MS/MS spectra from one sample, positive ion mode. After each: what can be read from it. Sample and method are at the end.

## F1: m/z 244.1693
• 130.065/1
• 158.060/1
• 159.068/13 "C10H9NO+•"
• 160.072/2
• 172.076/6 "C11H10NO+"
• 173.081/1
• 244.169/100 "C16H22NO+ (precursor)"
Annotation: Composition C16H22NO+; not identified further. Class: Quinolines and derivatives. Estimated probability 1.00. RT = 4.6 min

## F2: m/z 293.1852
• 125.095/20 "C8H13O+"
• 132.044/12 "C8H6NO+"
• 134.059/14 "C8H8NO+"
• 146.060/11 "C9H8NO+"
• 162.055/17 "C9H8NO2+"
• 176.072/9
• 178.050/37 "C9H8NO3+"
• 258.147/36
• 276.160/100 "C16H22NO3+"
• 277.164/8
Annotation: Likely formula C16H21NO3 ([M+NH4]+, ion C16H25N2O3+). Estimated probability 0.96. RT = 4.8 min

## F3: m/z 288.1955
• 158.060/1 "C10H8NO+"
• 159.068/16 "C10H9NO+•"
• 160.072/1
• 162.055/5 "C9H8NO2+"
• 172.076/5 "C11H10NO+"
• 173.081/1
• 175.062/1
• 186.091/7 "C12H12NO+"
• 270.186/1
• 288.195/100 "C18H26NO2+ (precursor)"
Annotation: Composition C18H26NO2+; not identified further. Estimated probability 1.00. RT = 5.3 min

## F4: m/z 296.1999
• 129.070/3 "C10H9+"
• 159.067/13 "C10H9NO+•"
• 172.075/29 "C11H10NO+"
• 173.084/9 "C11H11NO+•"
• 198.092/3 "C13H12NO+"
• 243.106/3
• 263.137/4
• 272.234/3
• 277.221/4
• 296.200/100 "C20H26NO+ (precursor)"
Annotation: Composition C20H26NO+; not identified further. Estimated probability 0.91. RT = 5.3 min

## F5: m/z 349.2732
• 95.086/15 "C7H11+"
• 109.101/11 "C8H13+"
• 151.148/21 "C11H19+"
• 211.170/13
• 271.195/24
• 303.268/24 "C21H35O+"
• 331.203/8
• 331.263/100 "C22H35O2+"
• 332.270/24
• 349.271/28 "C22H37O3+ (precursor)"
Annotation: Composition C22H37O3+; not identified further. Estimated probability 1.00. RT = 5.5 min

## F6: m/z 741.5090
• 121.065/42 "C8H9O+"
• 147.081/8 "C10H11O+"
• 161.095/5 "C11H13O+"
• 219.174/4 "C15H23O+"
• 237.186/5
• 335.237/12 "C24H31O+"
• 353.247/18 "C24H33O2+"
• 354.253/6
• 371.258/100 "C24H35O3+"
• 372.263/24
Annotation: Composition C48H69O6+; not identified further. Estimated probability 0.99. RT = 5.6 min

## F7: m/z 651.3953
• 129.054/15 "C6H9O3+"
• 135.117/23 "C10H15+"
• 147.065/17 "C6H11O4+"
• 153.127/80 "C10H17O+"
• 171.138/100 "C10H19O2+"
• 189.148/43 "C10H21O3+"
• 239.091/19 "C12H15O5+"
• 275.112/15 "C12H19O7+"
• 293.123/63 "C12H21O8+"
• 359.279/54 "C20H39O5+"
Annotation: Likely formula C32H58O13 ([M+H]+, ion C32H59O13+). Estimated probability 0.99. RT = 5.9 min.
Structure candidates for C32H58O13 [M+H]+, most likely first: Rha-Rha-C10-C10, CCCCCCCC(CC(=O)O)OC(=O)CC(CCCCCCC)OC1OC(C)C(O)C(O)C1OC1OC(C)C(O)C(O)C1O: 0.49 | CCCCCCCC(CC(=O)O)OC(=O)CC(CCCCCCC)OC1OC(C)C(O)C(OC2OC(C)C(O)C(O)C2O)C1O: 0.08 | not listed: 0.43

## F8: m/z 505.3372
• 135.117/33 "C10H15+"
• 153.127/96 "C10H17O+"
• 154.130/10
• 171.138/100 "C10H19O2+"
• 172.141/10
• 189.149/39 "C10H21O3+"
• 190.153/4
• 341.268/11 "C20H37O4+"
• 359.279/20 "C20H39O5+"
• 360.284/5
Annotation: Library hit: Rha-C10-C10; C26H48O9; [M+H]+; CCCCCCCC(CC(=O)O)OC(=O)CC(CCCCCCC)OC1OC(C)C(O)C(O)C1O. No standard was run, so an isomer is possible. RT = 6.3 min

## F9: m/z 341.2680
• 83.086/8 "C6H11+"
• 97.063/4
• 97.100/4
• 111.115/4
• 135.116/42 "C10H15+"
• 153.127/100 "C10H17O+"
• 154.131/16
• 171.138/88 "C10H19O2+"
• 172.144/16
• 226.219/4
Annotation: Composition C20H37O4+; not identified further. Estimated probability 1.00. RT = 6.3 min

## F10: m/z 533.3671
• 135.116/42 "C10H15+"
• 137.132/64 "C10H17+"
• 153.126/100 "C10H17O+"
• 163.148/45 "C12H19+"
• 171.138/90 "C10H19O2+"
• 181.157/45
• 189.149/51 "C10H21O3+"
• 197.152/64
• 199.169/81 "C12H23O2+"
• 387.312/57
Annotation: Likely formula C28H52O9 ([M+H]+, ion C28H53O9+). Estimated probability 0.95. RT = 6.5 min.
Structure candidates for C28H52O9 [M+H]+, most likely first: CCCCCCCCCC(CC(=O)OC(CCCCCCC)CC(=O)O)OC1OC(C)C(O)C(O)C1O: 0.20 | CCCCCCCCCC(CC(=O)O)OC(=O)CC(CCCCCCC)OC1OC(C)C(O)C(O)C1O: 0.18 | not listed: 0.62

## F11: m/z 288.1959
• 146.054/1
• 175.063/15 "C10H9NO2+•"
• 176.071/3 "C10H10NO2+"
• 186.053/3
• 188.070/4 "C11H10NO2+"
• 189.075/2
• 202.088/2
• 286.177/3
• 286.310/6
• 288.195/100 "C18H26NO2+ (precursor)"
Annotation: Composition C18H26NO2+; not identified further. Estimated probability 0.98. RT = 8.0 min

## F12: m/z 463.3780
• 109.101/6 "C8H13+"
• 127.075/10 "C7H11O2+"
• 139.075/40 "C8H11O2+"
• 147.117/7 "C11H15+"
• 151.081/6
• 417.373/7 "C28H49O2+"
• 418.370/9
• 445.366/20 "C29H49O3+"
• 446.370/12
• 463.376/100 "C29H51O4+ (precursor)"
Annotation: Composition C29H51O4+; not identified further. Estimated probability 0.94. RT = 8.5 min

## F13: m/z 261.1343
• 146.059/13 "C9H8NO+"
• 147.067/15 "C7H7N4+"
• 158.060/3
• 162.055/7 "C9H8NO2+"
• 175.063/100 "C10H9NO2+•"
• 176.066/18
• 188.070/23 "C11H10NO2+"
• 190.083/3
Annotation: C13H17N4O2+ fits the precursor and fragments; [M+H]+ of C13H16N4O2. Structure not assigned. RT = 9.8 min

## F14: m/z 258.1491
• 90.974/14
• 117.060/8
• 139.107/9
• 175.062/100 "C10H9NO2+•"
• 186.055/15 "C11H8NO2+"
• 187.055/16
• 188.076/27
• 189.078/11
• 190.906/9
• 258.148/96 "C16H20NO2+ (precursor)"
Annotation: Likely formula C16H19NO2 ([M+H]+, ion C16H20NO2+). Estimated probability 0.94. RT = 9.9 min

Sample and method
Organism or sample type: Homo sapiens
MS platform: maXis
Study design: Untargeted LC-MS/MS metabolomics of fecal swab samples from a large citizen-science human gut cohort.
Material: feces
Extract: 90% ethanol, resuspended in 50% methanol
Clinical group: unhealthy (not otherwise specified)
Title: AmericanGut3K dataset
Keywords: Fecal
